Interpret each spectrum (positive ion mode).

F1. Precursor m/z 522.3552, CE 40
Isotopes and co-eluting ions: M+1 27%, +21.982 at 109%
strong (>30%): 184.0732 [C5H15NO4P+]
medium (5-30%): 86.0969 [C5H12N+] 124.9999 [C2H6O4P+] 522.3533 [C26H53NO7P+ precursor]
weak (<5%): 60.0815 104.1074
Lipid: LPC 18:1 (C26H52NO7P, [M+H]+). RT 9.6 min.

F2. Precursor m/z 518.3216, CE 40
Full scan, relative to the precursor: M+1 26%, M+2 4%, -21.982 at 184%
strong (>30%): 104.1073 [C5H14NO+] 459.2481 [C21H41NaO7P+ loss of C3H9N] 518.3217 [C24H50NNaO7P+ precursor]
medium (5-30%): 86.0970 [C5H12N+] 146.9818 [C2H5NaO4P+] 313.2739 [C19H37O3+]
weak (<5%): 57.0706 60.0815 71.0736
Lipid LPC 16:0 (C24H50NO7P, [M+Na]+), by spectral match. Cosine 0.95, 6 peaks. RT 9.6 min.

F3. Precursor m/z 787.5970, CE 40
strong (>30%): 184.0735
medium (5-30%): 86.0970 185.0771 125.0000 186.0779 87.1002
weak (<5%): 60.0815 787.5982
Unknown. RT 9.7 min.

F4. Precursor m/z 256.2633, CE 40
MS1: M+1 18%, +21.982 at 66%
strong (>30%): 256.2633 [C16H34NO+ precursor]
medium (5-30%): 88.0762 [C4H10NO+] 57.0706 [C4H9+] 102.0917 [C5H12NO+]
weak (<5%): 74.0607 [C3H8NO+] 71.0862 [C5H11+] 116.1070 [C6H14NO+] 69.0705 [C5H9+] 55.0550 [C4H7+] 85.1018 [C6H13+] 83.0858 [C6H11+] 130.1223 [C7H16NO+] 71.0495 [C4H7O+] 95.0855 [C7H11+] 100.0757 [C5H10NO+]
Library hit: Palmitamide; C16H33NO; [M+H]+; CCCCCCCCCCCCCCCC(N)=O. Lipid shorthand: FA 16:0 amide. Branching and double-bond position are not determined by this spectrum. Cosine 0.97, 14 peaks. RT 9.7 min.

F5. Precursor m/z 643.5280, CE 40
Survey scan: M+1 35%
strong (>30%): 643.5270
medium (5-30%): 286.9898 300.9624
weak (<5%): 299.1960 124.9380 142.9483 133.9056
Unknown. RT 9.7 min.

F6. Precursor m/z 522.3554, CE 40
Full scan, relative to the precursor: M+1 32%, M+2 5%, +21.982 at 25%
strong (>30%): 184.0734 [C5H15NO4P+] 104.1073 [C5H14NO+] 522.3553 [C26H53NO7P+ precursor] 86.0969 [C5H12N+]
medium (5-30%): 125.0000 [C2H6O4P+] 60.0815 [C3H10N+] 504.3448 [C26H51NO6P+ loss of H2O]
weak (<5%): 71.0736
LPC 18:1, C26H52NO7P, [M+H]+; lysophosphatidylcholine by its class-specific fragments. RT 9.9 min.

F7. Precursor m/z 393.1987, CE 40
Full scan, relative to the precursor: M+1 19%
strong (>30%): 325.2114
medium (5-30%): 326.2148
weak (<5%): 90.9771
Unassigned. RT 10.0 min.

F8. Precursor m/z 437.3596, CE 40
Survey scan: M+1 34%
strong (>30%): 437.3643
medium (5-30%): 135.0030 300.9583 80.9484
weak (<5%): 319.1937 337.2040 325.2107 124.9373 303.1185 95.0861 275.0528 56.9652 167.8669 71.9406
No confident match or formula. RT 10.0 min.

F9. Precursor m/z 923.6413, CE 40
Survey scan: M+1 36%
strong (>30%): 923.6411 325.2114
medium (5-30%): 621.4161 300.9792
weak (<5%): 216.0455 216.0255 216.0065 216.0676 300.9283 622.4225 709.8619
Not annotated. RT 10.0 min.

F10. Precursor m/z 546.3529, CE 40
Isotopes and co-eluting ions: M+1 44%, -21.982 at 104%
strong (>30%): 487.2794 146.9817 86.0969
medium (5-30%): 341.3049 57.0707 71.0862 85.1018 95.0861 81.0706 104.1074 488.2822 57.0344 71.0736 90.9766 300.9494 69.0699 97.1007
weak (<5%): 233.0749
No annotation. RT 10.2 min.

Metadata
Sample origin: Triticum aestivum
MS platform: Thermo Q Exactive HF-X Orbitrap
Extract: 80% methanol
Method: positive polarity, C18
Material: grain
Strain: Zhoumai 22
This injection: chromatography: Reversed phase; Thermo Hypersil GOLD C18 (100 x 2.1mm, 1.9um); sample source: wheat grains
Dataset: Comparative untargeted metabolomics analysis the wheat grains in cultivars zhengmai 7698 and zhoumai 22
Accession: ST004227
